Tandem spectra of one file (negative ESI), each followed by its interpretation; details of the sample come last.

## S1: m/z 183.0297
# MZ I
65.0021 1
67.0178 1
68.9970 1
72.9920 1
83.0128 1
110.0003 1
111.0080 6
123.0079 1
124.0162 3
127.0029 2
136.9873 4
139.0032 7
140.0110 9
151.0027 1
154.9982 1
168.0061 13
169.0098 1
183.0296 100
Fragments: 127.0029 C5H3O4-, 111.0080 C5H3O3-. [M-H]-, C8H8O5, COC(=O)c1cc(O)c(O)c(O)c1, Methylgallate [level 2]. Collision energy 27.5.

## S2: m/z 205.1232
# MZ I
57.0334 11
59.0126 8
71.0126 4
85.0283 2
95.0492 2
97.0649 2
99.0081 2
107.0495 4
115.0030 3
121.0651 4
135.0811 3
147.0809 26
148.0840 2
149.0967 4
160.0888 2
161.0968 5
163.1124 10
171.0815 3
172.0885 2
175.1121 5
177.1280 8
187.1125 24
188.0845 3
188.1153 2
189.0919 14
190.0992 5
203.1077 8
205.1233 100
Assigned ions: 189.0919 C12H13O2-, 187.1125 C13H15O-, 147.0809 C10H11O-. The ion is C13H17O2-. Collision energy 27.5.

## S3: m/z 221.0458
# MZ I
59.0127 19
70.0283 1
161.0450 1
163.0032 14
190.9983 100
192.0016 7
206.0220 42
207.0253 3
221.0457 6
Neutral formula C11H10O5 ([M-H]-); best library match Isofraxidin, SMILES COc1cc2ccc(=O)oc2c(OC)c1O. A positional isomer or stereoisomer could give the same spectrum. Collision energy 27.5.

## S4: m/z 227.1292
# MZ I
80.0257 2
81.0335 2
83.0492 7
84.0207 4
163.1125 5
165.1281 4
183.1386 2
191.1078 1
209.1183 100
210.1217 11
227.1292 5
Fragment formulas: 209.1183 C12H17O3-, 163.1125 C11H15O-. Likely formula C12H20O4 ([M-H]-, ion C12H19O4-). Collision energy 27.5.

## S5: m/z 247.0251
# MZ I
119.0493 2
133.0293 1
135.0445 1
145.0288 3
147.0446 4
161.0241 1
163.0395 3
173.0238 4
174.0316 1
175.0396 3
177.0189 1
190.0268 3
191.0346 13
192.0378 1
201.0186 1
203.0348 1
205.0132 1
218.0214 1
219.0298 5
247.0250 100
Fragment formulas: 219.0298 C11H7O5-, 191.0346 C10H7O4-, 175.0396 C10H7O3-, 163.0395 C9H7O3-, 147.0446 C9H7O2-, 145.0288 C9H5O2-. The ion is C12H7O6-. Collision energy 27.5.

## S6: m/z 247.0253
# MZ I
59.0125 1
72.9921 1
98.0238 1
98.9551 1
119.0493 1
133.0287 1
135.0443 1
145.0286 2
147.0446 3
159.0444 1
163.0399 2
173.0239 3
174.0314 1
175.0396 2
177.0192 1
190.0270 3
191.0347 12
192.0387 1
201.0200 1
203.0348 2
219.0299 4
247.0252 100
Assigned ions: 219.0299 C11H7O5-, 191.0347 C10H7O4-, 147.0446 C9H7O2-. The ion is C12H7O6-. Collision energy 27.5.

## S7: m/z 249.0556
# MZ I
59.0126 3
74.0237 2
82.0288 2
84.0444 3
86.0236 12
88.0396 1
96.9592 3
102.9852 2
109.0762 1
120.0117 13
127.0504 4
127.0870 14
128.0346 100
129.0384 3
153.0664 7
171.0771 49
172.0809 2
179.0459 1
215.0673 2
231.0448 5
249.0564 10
Assigned ions: 171.0771 C7H11N2O3-, 128.0346 C5H6NO3-, 127.0870 C6H11N2O-, 120.0117 C3H6NO2S-. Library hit: gamma-Glutamylcysteine; C8H14N2O5S; [M-H]-; NC(CCC(=O)NC(CS)C(=O)O)C(=O)O. Regioisomers cannot be ruled out by MS2. Collision energy 27.5.

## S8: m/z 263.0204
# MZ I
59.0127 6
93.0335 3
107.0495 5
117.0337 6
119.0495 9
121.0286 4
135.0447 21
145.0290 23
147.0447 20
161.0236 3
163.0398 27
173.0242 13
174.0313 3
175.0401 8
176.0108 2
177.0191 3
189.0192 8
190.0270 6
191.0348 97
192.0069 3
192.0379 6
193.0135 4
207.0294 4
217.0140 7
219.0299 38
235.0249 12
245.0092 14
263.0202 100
Fragments: 219.0299 C11H7O5-, 191.0348 C10H7O4-, 163.0398 C9H7O3-. The ion is C12H7O7-. Likely class: Tropones. Collision energy 27.5.

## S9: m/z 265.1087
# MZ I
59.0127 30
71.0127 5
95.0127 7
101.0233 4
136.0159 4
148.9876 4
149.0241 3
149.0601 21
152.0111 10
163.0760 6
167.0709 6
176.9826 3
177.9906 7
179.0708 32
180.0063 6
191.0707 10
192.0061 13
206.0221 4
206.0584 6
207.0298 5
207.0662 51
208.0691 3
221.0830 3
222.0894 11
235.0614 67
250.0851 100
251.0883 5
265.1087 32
Peaks explained: 235.0614 C12H11O5-, 207.0662 C11H11O4-, 179.0708 C10H11O3-, 149.0601 C9H9O2-. The ion is C14H17O5-. Collision energy 27.5.

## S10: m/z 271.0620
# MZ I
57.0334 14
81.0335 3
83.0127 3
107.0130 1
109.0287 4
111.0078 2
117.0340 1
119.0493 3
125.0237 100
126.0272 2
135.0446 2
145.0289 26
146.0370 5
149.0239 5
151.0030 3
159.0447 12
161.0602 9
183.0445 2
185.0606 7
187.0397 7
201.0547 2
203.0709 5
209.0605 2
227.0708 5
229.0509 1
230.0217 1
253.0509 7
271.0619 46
The ion is C15H11O5-. Collision energy 27.5.

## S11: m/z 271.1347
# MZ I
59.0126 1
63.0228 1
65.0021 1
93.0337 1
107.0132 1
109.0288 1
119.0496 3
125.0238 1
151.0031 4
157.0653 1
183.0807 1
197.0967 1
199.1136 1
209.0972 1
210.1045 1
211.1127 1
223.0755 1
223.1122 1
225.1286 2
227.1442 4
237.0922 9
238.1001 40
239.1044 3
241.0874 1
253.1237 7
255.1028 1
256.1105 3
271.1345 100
Fragments: 253.1237 C17H17O2-, 237.0922 C16H13O2-, 227.1442 C16H19O-, 225.1286 C16H17O-, 119.0496 C8H7O-. The ion is C17H19O3-. Collision energy 27.5.

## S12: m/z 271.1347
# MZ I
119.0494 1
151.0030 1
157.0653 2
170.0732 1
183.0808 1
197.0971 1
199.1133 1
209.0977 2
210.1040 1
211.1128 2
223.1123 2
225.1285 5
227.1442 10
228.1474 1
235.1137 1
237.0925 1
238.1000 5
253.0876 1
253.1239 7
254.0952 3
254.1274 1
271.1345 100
Main product ions: 253.1239 C17H17O2-, 227.1442 C16H19O-, 225.1285 C16H17O-. The ion is C17H19O3-. Collision energy 27.5.

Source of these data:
Study organism: Vernicia fordii
MS platform: Q Exactive
Data set: Reference metabolome of Vernicia fordii, several tissues, redundant spectra removed
